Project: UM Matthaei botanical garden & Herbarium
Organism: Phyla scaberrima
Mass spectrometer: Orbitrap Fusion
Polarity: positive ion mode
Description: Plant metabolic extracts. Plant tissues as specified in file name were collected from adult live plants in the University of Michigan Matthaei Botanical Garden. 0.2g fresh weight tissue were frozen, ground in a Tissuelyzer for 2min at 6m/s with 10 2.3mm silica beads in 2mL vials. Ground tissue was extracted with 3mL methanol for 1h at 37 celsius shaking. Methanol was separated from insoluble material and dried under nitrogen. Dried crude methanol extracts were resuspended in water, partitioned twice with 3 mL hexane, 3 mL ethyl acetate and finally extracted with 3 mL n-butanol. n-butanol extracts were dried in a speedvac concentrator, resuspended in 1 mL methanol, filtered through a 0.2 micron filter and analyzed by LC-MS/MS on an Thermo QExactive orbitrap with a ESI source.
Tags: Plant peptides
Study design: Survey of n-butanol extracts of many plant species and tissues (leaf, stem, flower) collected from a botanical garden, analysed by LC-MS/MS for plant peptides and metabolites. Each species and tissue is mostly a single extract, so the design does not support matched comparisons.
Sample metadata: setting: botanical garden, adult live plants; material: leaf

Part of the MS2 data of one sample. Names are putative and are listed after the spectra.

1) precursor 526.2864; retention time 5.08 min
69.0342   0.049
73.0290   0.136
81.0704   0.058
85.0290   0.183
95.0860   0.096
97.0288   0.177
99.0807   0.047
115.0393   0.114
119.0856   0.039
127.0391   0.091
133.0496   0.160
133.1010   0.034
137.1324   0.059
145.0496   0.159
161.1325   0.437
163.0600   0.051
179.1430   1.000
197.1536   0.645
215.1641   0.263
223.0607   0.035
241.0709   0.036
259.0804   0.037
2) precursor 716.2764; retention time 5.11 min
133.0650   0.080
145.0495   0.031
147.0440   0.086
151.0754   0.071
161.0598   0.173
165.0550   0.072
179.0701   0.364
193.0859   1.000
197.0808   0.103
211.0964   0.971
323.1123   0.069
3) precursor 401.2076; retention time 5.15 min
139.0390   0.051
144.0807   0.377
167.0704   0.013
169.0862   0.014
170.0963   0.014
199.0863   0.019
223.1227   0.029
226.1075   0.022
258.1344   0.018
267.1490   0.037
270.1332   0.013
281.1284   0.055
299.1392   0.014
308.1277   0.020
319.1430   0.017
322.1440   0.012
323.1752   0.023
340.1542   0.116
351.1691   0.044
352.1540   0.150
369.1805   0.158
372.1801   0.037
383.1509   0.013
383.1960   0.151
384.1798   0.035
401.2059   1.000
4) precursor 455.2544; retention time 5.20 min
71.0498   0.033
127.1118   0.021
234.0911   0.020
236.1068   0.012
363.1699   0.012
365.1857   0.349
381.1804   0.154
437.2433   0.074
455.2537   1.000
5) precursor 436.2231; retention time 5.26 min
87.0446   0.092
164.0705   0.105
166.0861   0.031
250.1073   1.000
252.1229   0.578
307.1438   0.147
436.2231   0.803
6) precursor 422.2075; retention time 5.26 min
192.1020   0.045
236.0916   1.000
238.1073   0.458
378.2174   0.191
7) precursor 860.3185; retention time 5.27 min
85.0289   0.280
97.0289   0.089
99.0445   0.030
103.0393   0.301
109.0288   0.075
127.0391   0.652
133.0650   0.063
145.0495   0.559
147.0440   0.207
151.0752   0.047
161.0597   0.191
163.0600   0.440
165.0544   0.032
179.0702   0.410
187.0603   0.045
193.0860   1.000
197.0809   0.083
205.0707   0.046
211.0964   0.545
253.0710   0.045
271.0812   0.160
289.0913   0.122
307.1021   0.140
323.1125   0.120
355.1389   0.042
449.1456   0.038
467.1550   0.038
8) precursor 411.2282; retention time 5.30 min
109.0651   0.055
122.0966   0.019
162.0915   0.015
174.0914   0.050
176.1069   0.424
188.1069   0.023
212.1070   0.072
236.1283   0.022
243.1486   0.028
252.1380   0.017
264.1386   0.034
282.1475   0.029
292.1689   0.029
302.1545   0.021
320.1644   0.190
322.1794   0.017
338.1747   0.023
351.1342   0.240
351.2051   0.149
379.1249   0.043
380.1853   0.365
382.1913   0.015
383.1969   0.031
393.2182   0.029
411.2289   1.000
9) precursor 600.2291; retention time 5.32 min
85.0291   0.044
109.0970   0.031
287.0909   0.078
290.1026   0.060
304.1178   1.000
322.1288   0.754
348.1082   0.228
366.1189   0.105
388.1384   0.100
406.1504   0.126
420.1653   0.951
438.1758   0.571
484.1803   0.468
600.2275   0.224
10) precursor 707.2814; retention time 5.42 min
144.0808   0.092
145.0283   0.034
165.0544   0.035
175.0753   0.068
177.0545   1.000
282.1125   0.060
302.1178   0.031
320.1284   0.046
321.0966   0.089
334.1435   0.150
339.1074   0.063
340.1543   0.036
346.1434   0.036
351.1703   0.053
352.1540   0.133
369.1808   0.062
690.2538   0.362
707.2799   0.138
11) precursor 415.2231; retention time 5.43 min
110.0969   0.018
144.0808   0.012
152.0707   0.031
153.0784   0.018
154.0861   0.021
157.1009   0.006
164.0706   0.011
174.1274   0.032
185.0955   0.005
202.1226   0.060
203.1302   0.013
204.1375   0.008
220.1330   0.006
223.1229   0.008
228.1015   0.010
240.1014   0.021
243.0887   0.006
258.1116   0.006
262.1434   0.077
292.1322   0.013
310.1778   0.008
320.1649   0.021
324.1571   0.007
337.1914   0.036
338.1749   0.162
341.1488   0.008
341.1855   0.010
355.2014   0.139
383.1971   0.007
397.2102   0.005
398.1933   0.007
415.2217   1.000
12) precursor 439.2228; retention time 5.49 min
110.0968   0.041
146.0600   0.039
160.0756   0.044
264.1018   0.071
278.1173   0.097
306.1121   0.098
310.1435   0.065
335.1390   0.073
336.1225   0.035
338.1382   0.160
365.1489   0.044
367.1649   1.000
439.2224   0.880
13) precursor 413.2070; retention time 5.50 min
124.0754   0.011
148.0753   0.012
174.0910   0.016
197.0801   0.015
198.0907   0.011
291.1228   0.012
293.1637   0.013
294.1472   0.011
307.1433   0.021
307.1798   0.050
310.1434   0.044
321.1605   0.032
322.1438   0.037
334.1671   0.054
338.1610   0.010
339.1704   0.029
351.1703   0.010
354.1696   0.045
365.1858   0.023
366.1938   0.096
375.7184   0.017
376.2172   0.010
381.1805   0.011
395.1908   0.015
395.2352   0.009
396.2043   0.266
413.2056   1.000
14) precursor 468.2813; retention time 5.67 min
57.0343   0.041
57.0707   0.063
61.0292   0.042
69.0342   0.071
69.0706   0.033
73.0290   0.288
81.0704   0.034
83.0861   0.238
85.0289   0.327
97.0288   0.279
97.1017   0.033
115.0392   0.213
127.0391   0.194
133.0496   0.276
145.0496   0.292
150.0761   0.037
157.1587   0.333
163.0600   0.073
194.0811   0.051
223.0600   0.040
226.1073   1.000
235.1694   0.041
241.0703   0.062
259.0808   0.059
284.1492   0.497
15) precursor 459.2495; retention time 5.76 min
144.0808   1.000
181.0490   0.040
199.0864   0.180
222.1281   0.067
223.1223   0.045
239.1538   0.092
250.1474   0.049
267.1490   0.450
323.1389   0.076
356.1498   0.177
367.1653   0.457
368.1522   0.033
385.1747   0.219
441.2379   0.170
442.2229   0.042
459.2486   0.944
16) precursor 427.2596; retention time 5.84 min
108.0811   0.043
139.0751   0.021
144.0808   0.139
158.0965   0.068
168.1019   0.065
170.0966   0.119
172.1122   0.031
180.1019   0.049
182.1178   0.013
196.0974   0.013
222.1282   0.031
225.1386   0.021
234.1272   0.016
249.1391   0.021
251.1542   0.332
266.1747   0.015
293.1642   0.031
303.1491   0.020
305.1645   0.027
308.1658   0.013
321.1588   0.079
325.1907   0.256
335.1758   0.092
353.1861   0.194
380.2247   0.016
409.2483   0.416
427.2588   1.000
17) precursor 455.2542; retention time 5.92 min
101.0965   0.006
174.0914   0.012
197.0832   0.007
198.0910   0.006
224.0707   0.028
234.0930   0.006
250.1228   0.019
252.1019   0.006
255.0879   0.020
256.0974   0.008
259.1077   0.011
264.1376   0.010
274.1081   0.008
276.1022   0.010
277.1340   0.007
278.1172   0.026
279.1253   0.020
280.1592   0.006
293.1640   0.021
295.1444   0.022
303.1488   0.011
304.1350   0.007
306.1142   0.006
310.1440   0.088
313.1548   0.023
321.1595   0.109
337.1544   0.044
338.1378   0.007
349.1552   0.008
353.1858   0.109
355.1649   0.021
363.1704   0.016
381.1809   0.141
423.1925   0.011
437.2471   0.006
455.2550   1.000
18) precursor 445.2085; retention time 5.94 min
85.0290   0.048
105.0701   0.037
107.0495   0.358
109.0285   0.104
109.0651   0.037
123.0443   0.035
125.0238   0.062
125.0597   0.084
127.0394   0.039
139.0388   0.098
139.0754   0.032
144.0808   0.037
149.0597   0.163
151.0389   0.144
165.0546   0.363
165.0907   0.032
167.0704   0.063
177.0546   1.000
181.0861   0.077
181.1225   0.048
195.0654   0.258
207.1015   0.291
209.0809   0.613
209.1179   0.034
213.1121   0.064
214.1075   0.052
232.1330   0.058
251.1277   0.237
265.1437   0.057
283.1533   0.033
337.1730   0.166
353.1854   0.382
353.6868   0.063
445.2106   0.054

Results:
1 (526.2864): Level 3: related to the [M+NH4]+ ion of a known compound, CC1CCC2(O1)C(C)(C)CC(OC1OC(COC3OCC(O)(CO)C3O)C(O)C(O)C1O)CC2(C)O, with -CH2 (-14.0157 Da). That gives C23H40O12 ([M+NH4]+). Treat the relationship as a lead only.
Peak assignments: 69.0342 C4H5O+; 73.0290 C3H5O2+; 81.0704 C6H9+; 85.0290 C4H5O2+; 95.0860 C7H11+; 97.0288 C5H5O2+; 99.0807 C6H11O+; 115.0393 C5H7O3+; 119.0856 C9H11+; 133.0496 C5H9O4+; 133.1010 C10H13+; 137.1324 C10H17+; 145.0496 C6H9O4+; 161.1325 C12H17+; 179.1430 C12H19O+; 197.1536 C12H21O2+; 215.1641 C12H23O3+
2 (716.2764): Likely formula C32H42O17 ([M+NH4]+, ion C32H46NO17+). Likely class: Prenol lipids.
Peak assignments: 133.0650 C9H9O+; 147.0440 C9H7O2+; 151.0754 C9H11O2+; 161.0598 C10H9O2+; 165.0550 C9H9O3+; 179.0701 C10H11O3+; 193.0859 C11H13O3+; 197.0808 C10H13O4+; 211.0964 C11H15O4+; 323.1123 C16H19O7+
3 (401.2076): Likely formula C22H28N2O5 ([M+H]+, ion C22H29N2O5+). Estimated probability 1.00.
Peak assignments: 139.0390 C7H7O3+; 144.0807 C10H10N+; 199.0863 C12H11N2O+; 223.1227 C15H15N2+; 226.1075 C11H16NO4+; 258.1344 C12H20NO5+; 267.1490 C17H19N2O+; 281.1284 C17H17N2O2+; 308.1277 C19H18NO3+ (C3H11NO2 lost); 323.1752 C20H23N2O2+ (C2H6O3 lost); 340.1542 C20H22NO4+ (C2H7NO lost); 352.1540 C21H22NO4+ (CH7NO lost); 369.1805 C21H25N2O4+ (CH4O lost); 372.1801 C21H26NO5+ (CH3N lost); 383.1960 C22H27N2O4+ (H2O lost); 384.1798 C22H26NO5+ (NH3 lost); 401.2059 C22H29N2O5+ (precursor)
4 (455.2544): Tentative composition C26H35N2O5+.
Peak assignments: 71.0498 C4H7O+; 127.1118 C8H15O+; 234.0911 C16H12NO+; 365.1857 C22H25N2O3+ (C4H10O2 lost); 381.1804 C22H25N2O4+ (C4H10O lost); 437.2433 C26H33N2O4+ (H2O lost); 455.2537 C26H35N2O5+ (precursor)
5 (436.2231): Composition C25H30N3O4+; not identified further.
Peak assignments: 87.0446 C4H7O2+; 164.0705 C9H10NO2+; 250.1073 C13H16NO4+; 252.1229 C13H18NO4+; 307.1438 C19H19N2O2+; 436.2231 C25H30N3O4+ (precursor)
6 (422.2075): Likely formula C24H27N3O4 ([M+H]+, ion C24H28N3O4+).
Peak assignments: 192.1020 C11H14NO2+; 236.0916 C12H14NO4+; 238.1073 C12H16NO4+; 378.2174 C23H28N3O2+ (CO2 lost)
7 (860.3185): Likely formula C38H50O21 ([M+NH4]+, ion C38H54NO21+).
Peak assignments: 85.0289 C4H5O2+; 97.0289 C5H5O2+; 103.0393 C4H7O3+; 109.0288 C6H5O2+; 127.0391 C6H7O3+; 133.0650 C9H9O+; 145.0495 C6H9O4+; 147.0440 C9H7O2+; 151.0752 C9H11O2+; 161.0597 C10H9O2+; 163.0600 C6H11O5+; 179.0702 C10H11O3+; 187.0603 C8H11O5+; 193.0860 C11H13O3+; 197.0809 C10H13O4+; 205.0707 C8H13O6+; 211.0964 C11H15O4+; 253.0710 C12H13O6+; 271.0812 C12H15O7+; 289.0913 C12H17O8+; 307.1021 C12H19O9+; 323.1125 C16H19O7+; 355.1389 C17H23O8+
8 (411.2282): Likely formula C24H30N2O4 ([M+H]+, ion C24H31N2O4+).
Peak assignments: 109.0651 C7H9O+; 122.0966 C8H12N+; 174.0914 C11H12NO+; 176.1069 C11H14NO+; 188.1069 C12H14NO+; 212.1070 C14H14NO+; 236.1283 C13H18NO3+; 243.1486 C15H19N2O+; 252.1380 C17H18NO+; 264.1386 C18H18NO+; 292.1689 C20H22NO+; 302.1545 C21H20NO+; 320.1644 C21H22NO2+ (C3H9NO2 lost); 338.1747 C21H24NO3+ (C3H7NO lost); 380.1853 C23H26NO4+ (CH5N lost); 383.1969 C22H27N2O4+ (C2H4 lost); 393.2182 C24H29N2O3+ (H2O lost); 411.2289 C24H31N2O4+ (precursor)
9 (600.2291): Tentative composition C27H38NO14+.
Peak assignments: 85.0291 C4H5O2+; 287.0909 C16H15O5+; 290.1026 C15H16NO5+; 304.1178 C16H18NO5+; 322.1288 C16H20NO6+; 348.1082 C17H18NO7+; 366.1189 C17H20NO8+; 388.1384 C20H22NO7+; 406.1504 C20H24NO8+; 420.1653 C21H26NO8+; 438.1758 C21H28NO9+; 484.1803 C22H30NO11+; 600.2275 C27H38NO14+ (precursor)
10 (707.2814): Likely formula C37H42N2O12 ([M+H]+, ion C37H43N2O12+). Likely class: Prenol lipids. Estimated probability 0.92.
Candidates for C37H42N2O12 [M+H]+, with the chance of each: C=CC1C(OC2OC(COC(=O)C=Cc3ccc(O)c(OC)c3)C(O)C(O)C2O)OC=C(C(=O)OC)C1CC1NCCc2c1[nH]c1ccccc21 (in silico) 0.09; C=CC1C(OC2OC(CO)C(O)C(O)C2OC(=O)C=Cc2ccc(O)c(OC)c2)OC=C(C(=O)OC)C1CC1NCCc2c1[nH]c1ccccc21 (in silico) 0.05; not listed 0.86
Peak assignments: 144.0808 C10H10N+; 175.0753 C11H11O2+; 177.0545 C10H9O3+; 282.1125 C17H16NO3+; 320.1284 C20H18NO3+; 321.0966 C16H17O7+; 334.1435 C21H20NO3+; 339.1074 C16H19O8+; 351.1703 C21H23N2O3+; 352.1540 C21H22NO4+; 369.1808 C21H25N2O4+; 690.2538 C37H40NO12+ (NH3 lost); 707.2799 C37H43N2O12+ (precursor)
11 (415.2231): Tentative composition C23H31N2O5+. Estimated probability 0.87.
Peak assignments: 110.0969 C7H12N+; 144.0808 C10H10N+; 152.0707 C8H10NO2+; 153.0784 C8H11NO2+•; 154.0861 C8H12NO2+; 157.1009 C12H13+; 164.0706 C9H10NO2+; 174.1274 C12H16N+; 202.1226 C13H16NO+; 204.1375 C13H18NO+; 223.1229 C15H15N2+; 228.1015 C14H14NO2+; 240.1014 C15H14NO2+; 262.1434 C15H20NO3+; 320.1649 C21H22NO2+ (C2H9NO3 lost); 337.1914 C21H25N2O2+ (C2H6O3 lost); 338.1749 C21H24NO3+ (C2H7NO2 lost); 341.1488 C19H21N2O4+ (C4H10O lost); 341.1855 C20H25N2O3+ (C3H6O2 lost); 355.2014 C21H27N2O3+ (C2H4O2 lost); 383.1971 C22H27N2O4+ (CH4O lost); 415.2217 C23H31N2O5+ (precursor)
12 (439.2228): Composition C25H31N2O5+; not identified further. Estimated probability 0.96.
Peak assignments: 110.0968 C7H12N+; 160.0756 C10H10NO+; 264.1018 C17H14NO2+; 278.1173 C18H16NO2+; 306.1121 C19H16NO3+; 310.1435 C19H20NO3+; 335.1390 C20H19N2O3+; 338.1382 C20H20NO4+; 365.1489 C21H21N2O4+ (C4H10O lost); 367.1649 C21H23N2O4+ (C4H8O lost); 439.2224 C25H31N2O5+ (precursor)
13 (413.2070): Likely formula C23H28N2O5 ([M+H]+, ion C23H29N2O5+).
Peak assignments: 124.0754 C7H10NO+; 148.0753 C9H10NO+; 174.0910 C11H12NO+; 197.0801 C10H13O4+; 198.0907 C13H12NO+; 291.1228 C16H19O5+; 307.1433 C19H19N2O2+; 307.1798 C20H23N2O+; 310.1434 C19H20NO3+; 321.1605 C20H21N2O2+ (C3H8O3 lost); 322.1438 C20H20NO3+ (C3H9NO2 lost); 334.1671 C21H22N2O2+•; 339.1704 C20H23N2O3+ (C3H6O2 lost); 354.1696 C21H24NO4+ (C2H5NO lost); 365.1858 C22H25N2O3+ (CH4O2 lost); 366.1938 C22H26N2O3+•; 396.2043 C23H28N2O4+•; 413.2056 C23H29N2O5+ (precursor)
14 (468.2813): Composition C21H42NO10+; not identified further. Estimated probability 0.99.
Peak assignments: 57.0343 C3H5O+; 57.0707 C4H9+; 61.0292 C2H5O2+; 69.0342 C4H5O+; 73.0290 C3H5O2+; 83.0861 C6H11+; 85.0289 C4H5O2+; 97.0288 C5H5O2+; 115.0392 C5H7O3+; 127.0391 C6H7O3+; 133.0496 C5H9O4+; 145.0496 C6H9O4+; 157.1587 C10H21O+; 163.0600 C6H11O5+; 194.0811 C10H12NO3+; 226.1073 C11H16NO4+; 235.1694 C15H23O2+; 241.0703 C11H13O6+
15 (459.2495): Likely formula C25H34N2O6 ([M+H]+, ion C25H35N2O6+).
Peak assignments: 144.0808 C10H10N+; 199.0864 C12H11N2O+; 222.1281 C16H16N+; 223.1223 C15H15N2+; 239.1538 C16H19N2+; 267.1490 C17H19N2O+; 356.1498 C20H22NO5+; 441.2379 C25H33N2O5+ (H2O lost); 442.2229 C25H32NO6+ (NH3 lost); 459.2486 C25H35N2O6+ (precursor)
16 (427.2596): Likely formula C25H34N2O4 ([M+H]+, ion C25H35N2O4+). Likely class: Corynanthean-type alkaloids.
Peak assignments: 108.0811 C7H10N+; 139.0751 C8H11O2+; 144.0808 C10H10N+; 158.0965 C11H12N+; 168.1019 C9H14NO2+; 170.0966 C12H12N+; 172.1122 C12H14N+; 180.1019 C10H14NO2+; 222.1282 C16H16N+; 225.1386 C15H17N2+; 249.1391 C17H17N2+; 251.1542 C17H19N2+; 293.1642 C19H21N2O+; 325.1907 C20H25N2O2+; 353.1861 C21H25N2O3+ (C4H10O lost); 409.2483 C25H33N2O3+ (H2O lost); 427.2588 C25H35N2O4+ (precursor)
17 (455.2542): Likely formula C26H34N2O5 ([M+H]+, ion C26H35N2O5+). Estimated probability 0.92.
Peak assignments: 101.0965 C6H13O+; 174.0914 C11H12NO+; 198.0910 C13H12NO+; 224.0707 C14H10NO2+; 250.1228 C17H16NO+; 252.1019 C16H14NO2+; 256.0974 C15H14NO3+; 259.1077 C14H15N2O3+; 264.1376 C18H18NO+; 274.1081 C15H16NO4+; 277.1340 C18H17N2O+; 278.1172 C18H16NO2+; 279.1253 C18H17NO2+•; 295.1444 C18H19N2O2+; 310.1440 C19H20NO3+; 313.1548 C18H21N2O3+; 321.1595 C20H21N2O2+; 337.1544 C20H21N2O3+; 353.1858 C21H25N2O3+; 355.1649 C20H23N2O4+; 381.1809 C22H25N2O4+ (C4H10O lost); 455.2550 C26H35N2O5+ (precursor)
18 (445.2085): Composition C21H33O10+; not identified further.
Peak assignments: 85.0290 C4H5O2+; 107.0495 C7H7O+; 109.0285 C6H5O2+; 125.0238 C6H5O3+; 125.0597 C7H9O2+; 139.0388 C7H7O3+; 149.0597 C9H9O2+; 151.0389 C8H7O3+; 165.0546 C9H9O3+; 167.0704 C9H11O3+; 177.0546 C10H9O3+; 181.0861 C10H13O3+; 181.1225 C11H17O2+; 195.0654 C10H11O4+; 207.1015 C12H15O3+; 209.0809 C11H13O4+; 213.1121 C11H17O4+; 251.1277 C14H19O4+; 265.1437 C15H21O4+; 445.2106 C21H33O10+ (precursor)
